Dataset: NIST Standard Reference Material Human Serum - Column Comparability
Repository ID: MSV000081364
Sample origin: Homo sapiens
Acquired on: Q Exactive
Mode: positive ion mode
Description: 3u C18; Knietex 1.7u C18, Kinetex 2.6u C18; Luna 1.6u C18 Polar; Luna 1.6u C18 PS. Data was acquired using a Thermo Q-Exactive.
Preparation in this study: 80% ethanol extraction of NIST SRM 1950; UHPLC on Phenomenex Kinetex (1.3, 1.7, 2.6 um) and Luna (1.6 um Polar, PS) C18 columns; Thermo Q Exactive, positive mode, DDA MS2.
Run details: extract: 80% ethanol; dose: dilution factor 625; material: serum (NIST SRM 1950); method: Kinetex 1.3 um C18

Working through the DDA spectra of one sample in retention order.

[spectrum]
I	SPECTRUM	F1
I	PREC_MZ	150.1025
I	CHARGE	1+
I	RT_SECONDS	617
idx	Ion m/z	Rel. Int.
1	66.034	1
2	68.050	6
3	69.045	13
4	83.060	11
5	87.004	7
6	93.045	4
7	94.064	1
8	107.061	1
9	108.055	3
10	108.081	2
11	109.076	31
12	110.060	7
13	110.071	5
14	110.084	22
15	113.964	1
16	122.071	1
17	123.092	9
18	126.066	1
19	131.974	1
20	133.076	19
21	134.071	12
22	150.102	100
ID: Ion formula C8H12N3+; adduct and structure open.
Peak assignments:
- 150.102 precursor
- 134.071 C7H8N3+ (loss of CH4)
- 133.076 C8H9N2+ (loss of NH3)
- 123.092 C7H11N2+ (loss of HCN)
- 110.071 C5H8N3+ (loss of C3H4)
- 109.076 C6H9N2+ (loss of C2H3N)
- 108.081 C7H10N+ (loss of CH2N2)
- 108.055 C5H6N3+ (loss of C3H6)
- 93.045 C5H5N2+ (loss of C3H7N)
- 83.060 C4H7N2+ (loss of C4H5N)
- 69.045 C3H5N2+ (loss of C5H7N)
- 68.050 C4H6N+ (loss of C4H6N2)

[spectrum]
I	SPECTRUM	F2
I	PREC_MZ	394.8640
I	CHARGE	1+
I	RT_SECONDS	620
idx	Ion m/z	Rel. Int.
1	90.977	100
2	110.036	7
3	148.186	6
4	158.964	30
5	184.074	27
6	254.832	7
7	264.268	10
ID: No annotation.

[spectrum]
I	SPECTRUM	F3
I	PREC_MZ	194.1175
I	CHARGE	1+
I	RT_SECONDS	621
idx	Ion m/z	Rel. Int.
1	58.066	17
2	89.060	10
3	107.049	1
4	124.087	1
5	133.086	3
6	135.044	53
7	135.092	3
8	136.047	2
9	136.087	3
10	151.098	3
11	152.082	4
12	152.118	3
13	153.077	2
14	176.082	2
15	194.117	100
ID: Ion formula C11H16NO2+; adduct and structure open.
Peak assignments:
- 194.117 precursor
- 135.044 C8H7O2+ (loss of C3H9N)
- 58.066 C3H8N+ (loss of C8H8O2)
Structure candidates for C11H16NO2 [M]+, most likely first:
- (4-carboxyphenyl)methyl-trimethylazanium, C[N+](C)(C)Cc1ccc(C(=O)O)cc1 (34%)
- not listed (66%)

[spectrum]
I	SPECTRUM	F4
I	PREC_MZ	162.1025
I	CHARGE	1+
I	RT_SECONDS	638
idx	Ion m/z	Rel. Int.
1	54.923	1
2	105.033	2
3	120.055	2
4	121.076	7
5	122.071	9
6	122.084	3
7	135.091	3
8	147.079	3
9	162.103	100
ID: Ion formula C9H12N3+; adduct and structure open.
Peak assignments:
- 162.103 precursor
- 135.091 C8H11N2+ (loss of HCN)
- 122.071 C6H8N3+ (loss of C3H4)
- 121.076 C7H9N2+ (loss of C2H3N)
- 120.055 C6H6N3+ (loss of C3H6)

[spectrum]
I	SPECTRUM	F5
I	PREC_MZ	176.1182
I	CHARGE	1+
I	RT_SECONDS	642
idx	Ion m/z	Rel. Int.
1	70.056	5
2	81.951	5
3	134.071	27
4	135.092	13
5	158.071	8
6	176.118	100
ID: Ion formula C10H14N3+; adduct and structure open.
Peak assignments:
- 176.118 precursor
- 135.092 C8H11N2+ (loss of C2H3N)
- 134.071 C7H8N3+ (loss of C3H6)

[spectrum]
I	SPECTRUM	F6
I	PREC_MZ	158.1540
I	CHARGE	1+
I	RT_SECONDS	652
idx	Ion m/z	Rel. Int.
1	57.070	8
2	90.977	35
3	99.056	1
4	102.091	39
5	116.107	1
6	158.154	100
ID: Likely formula C9H19NO ([M+H]+, ion C9H20NO+).
Peak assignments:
- 158.154 precursor
- 102.091 C5H12NO+ (loss of C4H8)
- 57.070 C4H9+ (loss of C5H11NO)

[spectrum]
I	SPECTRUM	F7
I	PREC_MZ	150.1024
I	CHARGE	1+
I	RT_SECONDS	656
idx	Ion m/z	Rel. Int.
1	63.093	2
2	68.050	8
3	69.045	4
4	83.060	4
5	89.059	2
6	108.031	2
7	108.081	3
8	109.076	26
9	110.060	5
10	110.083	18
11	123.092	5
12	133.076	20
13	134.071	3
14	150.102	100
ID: Ion formula C8H12N3+; adduct and structure open.
Peak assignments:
- 150.102 precursor
- 134.071 C7H8N3+ (loss of CH4)
- 133.076 C8H9N2+ (loss of NH3)
- 123.092 C7H11N2+ (loss of HCN)
- 109.076 C6H9N2+ (loss of C2H3N)
- 108.081 C7H10N+ (loss of CH2N2)
- 83.060 C4H7N2+ (loss of C4H5N)
- 69.045 C3H5N2+ (loss of C5H7N)
- 68.050 C4H6N+ (loss of C4H6N2)

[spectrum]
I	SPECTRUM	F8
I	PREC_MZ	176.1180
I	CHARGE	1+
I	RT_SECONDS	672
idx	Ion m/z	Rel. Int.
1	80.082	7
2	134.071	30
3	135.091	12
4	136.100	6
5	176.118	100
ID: Ion formula C10H14N3+; adduct and structure open.
Peak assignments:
- 176.118 precursor
- 135.091 C8H11N2+ (loss of C2H3N)
- 134.071 C7H8N3+ (loss of C3H6)

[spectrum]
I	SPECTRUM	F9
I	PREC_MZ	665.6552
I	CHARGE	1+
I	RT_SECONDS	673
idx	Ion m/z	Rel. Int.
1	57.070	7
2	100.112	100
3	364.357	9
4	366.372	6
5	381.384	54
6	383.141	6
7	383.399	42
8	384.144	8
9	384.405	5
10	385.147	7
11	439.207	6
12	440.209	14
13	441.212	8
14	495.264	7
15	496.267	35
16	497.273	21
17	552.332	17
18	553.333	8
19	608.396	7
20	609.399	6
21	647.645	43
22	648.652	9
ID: Likely formula C42H84N2O3 ([M+H]+, ion C42H85N2O3+). Likely class: Fatty Acyls.
Peak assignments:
- 647.645 C42H83N2O2+ (loss of H2O)
- 383.399 C24H51N2O+
- 381.384 C24H49N2O+
- 366.372 C24H48NO+
- 364.357 C24H46NO+
- 100.112 C6H14N+
- 57.070 C4H9+
Structure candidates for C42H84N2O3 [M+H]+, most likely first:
- CCCCCCCCCCCCCCCCCC(=O)NCCCCCCNC(=O)CCCCCCCCCCC(O)CCCCCC (in silico) (12%)
- CCCCCCCCCCCCCCCCCC(=O)NCCCCCCNC(=O)CC(O)CCCCCCCCCCCCCCC (in silico) (4%)
- not listed (84%)

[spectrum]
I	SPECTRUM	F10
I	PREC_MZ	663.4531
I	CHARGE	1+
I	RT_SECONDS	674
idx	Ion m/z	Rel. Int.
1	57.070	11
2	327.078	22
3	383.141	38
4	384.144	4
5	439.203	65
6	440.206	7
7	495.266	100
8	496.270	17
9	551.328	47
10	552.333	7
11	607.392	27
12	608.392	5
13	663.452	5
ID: [M+H]+, C42H63O4P, CC(C)(C)c1ccc(OP(=O)(Oc2ccc(C(C)(C)C)cc2C(C)(C)C)Oc2ccc(C(C)(C)C)cc2C(C)(C)C)c(C(C)(C)C)c1, Tris(2,4-di-tert-butylphenyl)phosphate [level 2]. Class: Organic acids and derivatives > Organic phosphoric acids and derivatives.
Peak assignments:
- 663.452 precursor
- 607.392 C38H56O4P+ (loss of C4H8)
- 551.328 C34H48O4P+ (loss of C8H16)
- 495.266 C30H40O4P+ (loss of C12H24)
- 439.203 C26H32O4P+
- 383.141 C22H24O4P+

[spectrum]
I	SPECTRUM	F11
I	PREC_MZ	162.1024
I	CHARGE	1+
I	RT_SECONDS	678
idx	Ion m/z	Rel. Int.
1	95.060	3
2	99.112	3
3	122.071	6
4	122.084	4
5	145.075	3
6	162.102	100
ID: Likely formula C9H11N3 ([M+H]+, ion C9H12N3+).
Peak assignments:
- 162.102 precursor
- 145.075 C9H9N2+ (loss of NH3)
- 122.071 C6H8N3+ (loss of C3H4)
- 95.060 C5H7N2+ (loss of C4H5N)

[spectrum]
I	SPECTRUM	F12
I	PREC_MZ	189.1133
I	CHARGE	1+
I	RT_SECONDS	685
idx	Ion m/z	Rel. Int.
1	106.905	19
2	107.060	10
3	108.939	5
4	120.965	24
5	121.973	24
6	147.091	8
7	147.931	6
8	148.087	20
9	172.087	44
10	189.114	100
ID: Ion formula C10H13N4+; adduct and structure open.
Peak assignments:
- 189.114 precursor
- 172.087 C10H10N3+ (loss of NH3)
- 148.087 C8H10N3+ (loss of C2H3N)
- 147.091 C9H11N2+ (loss of CH2N2)
- 107.060 C6H7N2+ (loss of C4H6N2)

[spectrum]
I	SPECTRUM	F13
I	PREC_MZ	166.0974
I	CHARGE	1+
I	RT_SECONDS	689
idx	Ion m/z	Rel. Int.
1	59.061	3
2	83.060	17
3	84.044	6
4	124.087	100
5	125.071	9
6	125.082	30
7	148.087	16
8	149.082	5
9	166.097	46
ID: Ion formula C8H12N3O+; adduct and structure open.
Peak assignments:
- 166.097 precursor
- 148.087 C8H10N3+ (loss of H2O)
- 125.071 C6H9N2O+ (loss of C2H3N)
- 124.087 C6H10N3+ (loss of C2H2O)
- 84.044 C4H6NO+ (loss of C4H6N2)
- 83.060 C4H7N2+ (loss of C4H5NO)

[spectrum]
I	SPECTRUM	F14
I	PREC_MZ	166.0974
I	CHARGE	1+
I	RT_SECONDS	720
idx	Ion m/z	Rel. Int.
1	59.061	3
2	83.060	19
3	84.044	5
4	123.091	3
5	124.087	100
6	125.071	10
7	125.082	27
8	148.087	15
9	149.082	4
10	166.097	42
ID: Ion formula C8H12N3O+; adduct and structure open.
Peak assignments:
- 166.097 precursor
- 148.087 C8H10N3+ (loss of H2O)
- 125.071 C6H9N2O+ (loss of C2H3N)
- 124.087 C6H10N3+ (loss of C2H2O)
- 84.044 C4H6NO+ (loss of C4H6N2)
- 83.060 C4H7N2+ (loss of C4H5NO)

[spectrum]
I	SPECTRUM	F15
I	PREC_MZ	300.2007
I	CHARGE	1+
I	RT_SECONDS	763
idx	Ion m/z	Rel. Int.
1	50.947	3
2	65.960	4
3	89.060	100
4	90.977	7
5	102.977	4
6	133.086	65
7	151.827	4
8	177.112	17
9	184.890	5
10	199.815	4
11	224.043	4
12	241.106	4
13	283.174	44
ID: [M+NH4]+ of C12H26O7: Hexaethylene glycol, OCCOCCOCCOCCOCCOCCO, or an isomer much like it. Likely class: Organooxygen compounds.
Peak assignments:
- 283.174 C12H27O7+ (loss of NH3)
- 133.086 C6H13O3+ (loss of C6H17NO4)
- 89.060 C4H9O2+
Structure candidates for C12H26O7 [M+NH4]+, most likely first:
- Hexaethylene glycol, OCCOCCOCCOCCOCCOCCO (46%)
- not listed (54%)

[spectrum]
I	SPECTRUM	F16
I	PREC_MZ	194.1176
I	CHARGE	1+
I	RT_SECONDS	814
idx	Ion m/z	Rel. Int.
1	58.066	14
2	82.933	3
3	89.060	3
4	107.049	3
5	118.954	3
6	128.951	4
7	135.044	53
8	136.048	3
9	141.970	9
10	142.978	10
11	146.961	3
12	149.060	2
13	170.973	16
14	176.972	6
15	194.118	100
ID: Ion formula C11H16NO2+; adduct and structure open.
Peak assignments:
- 194.118 precursor
- 135.044 C8H7O2+ (loss of C3H9N)
- 107.049 C7H7O+ (loss of C4H9NO)
- 58.066 C3H8N+ (loss of C8H8O2)
Structure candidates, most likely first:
- 4-[2-(methylamino)propyl]benzoic acid, CNC(C)Cc1ccc(C(=O)O)cc1 as [M+H]+ (6%)
- 3,4-Methylenedioxy-N-methylamphetamine (MDMA), CNC(C)Cc1ccc2c(c1)OCO2 as [M+H]+ (6%)
- (4-carboxyphenyl)methyl-trimethylazanium, C[N+](C)(C)Cc1ccc(C(=O)O)cc1 as [M]+ (5%)
- not listed (83%)
